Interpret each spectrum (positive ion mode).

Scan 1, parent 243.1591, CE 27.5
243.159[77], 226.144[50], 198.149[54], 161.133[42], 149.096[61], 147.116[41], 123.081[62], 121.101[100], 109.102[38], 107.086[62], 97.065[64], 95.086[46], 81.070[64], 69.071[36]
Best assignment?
Likely formula C13H22O4 ([M+H]+, ion C13H23O4+).
Fragment ions: m/z 243.159 C13H23O4+ (precursor); m/z 161.133 C12H17+; m/z 149.096 C10H13O+; m/z 147.116 C11H15+; m/z 123.081 C8H11O+; m/z 121.101 C9H13+; m/z 109.102 C8H13+; m/z 107.086 C8H11+; m/z 97.065 C6H9O+; m/z 95.086 C7H11+; m/z 81.070 C6H9+; m/z 69.071 C5H9+

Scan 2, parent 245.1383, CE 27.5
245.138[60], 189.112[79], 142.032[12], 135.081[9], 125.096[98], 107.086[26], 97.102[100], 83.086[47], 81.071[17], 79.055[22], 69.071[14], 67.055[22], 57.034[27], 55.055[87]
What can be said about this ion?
The ion is C12H21O5+.
Fragment ions: m/z 245.138 C12H21O5+ (precursor); m/z 189.112 C9H17O4+; m/z 135.081 C9H11O+; m/z 125.096 C8H13O+; m/z 107.086 C8H11+; m/z 97.102 C7H13+; m/z 83.086 C6H11+; m/z 81.071 C6H9+; m/z 79.055 C6H7+; m/z 69.071 C5H9+; m/z 67.055 C5H7+; m/z 57.034 C3H5O+; m/z 55.055 C4H7+

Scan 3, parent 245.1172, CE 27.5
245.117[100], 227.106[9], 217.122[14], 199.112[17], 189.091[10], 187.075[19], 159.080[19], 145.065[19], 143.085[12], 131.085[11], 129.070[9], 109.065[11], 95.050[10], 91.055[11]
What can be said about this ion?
The ion is C15H17O3+.
Fragment ions: m/z 245.117 C15H17O3+ (precursor); m/z 227.106 C15H15O2+; m/z 217.122 C14H17O2+; m/z 199.112 C14H15O+; m/z 189.091 C12H13O2+; m/z 187.075 C12H11O2+; m/z 159.080 C11H11O+; m/z 145.065 C10H9O+; m/z 143.085 C11H11+; m/z 131.085 C10H11+; m/z 129.070 C10H9+; m/z 109.065 C7H9O+; m/z 95.050 C6H7O+; m/z 91.055 C7H7+

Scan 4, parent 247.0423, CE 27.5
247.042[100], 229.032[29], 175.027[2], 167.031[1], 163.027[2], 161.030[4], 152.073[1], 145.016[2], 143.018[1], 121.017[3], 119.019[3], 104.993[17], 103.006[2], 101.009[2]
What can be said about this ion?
Likely formula C7H12O8 ([M+Na]+, ion C7H12NaO8+).
Fragment ions: m/z 247.042 C7H12NaO8+ (precursor); m/z 229.032 C7H10NaO7+; m/z 167.031 C6H8NaO4+; m/z 143.018 C2H7O7+

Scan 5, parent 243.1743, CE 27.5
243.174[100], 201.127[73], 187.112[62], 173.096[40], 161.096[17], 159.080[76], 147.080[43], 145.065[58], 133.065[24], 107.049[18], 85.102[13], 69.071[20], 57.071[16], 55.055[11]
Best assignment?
The ion is C17H23O+.
Fragment ions: m/z 243.174 C17H23O+ (precursor); m/z 201.127 C14H17O+; m/z 187.112 C13H15O+; m/z 173.096 C12H13O+; m/z 161.096 C11H13O+; m/z 159.080 C11H11O+; m/z 147.080 C10H11O+; m/z 145.065 C10H9O+; m/z 133.065 C9H9O+; m/z 107.049 C7H7O+; m/z 85.102 C6H13+; m/z 69.071 C5H9+; m/z 57.071 C4H9+; m/z 55.055 C4H7+
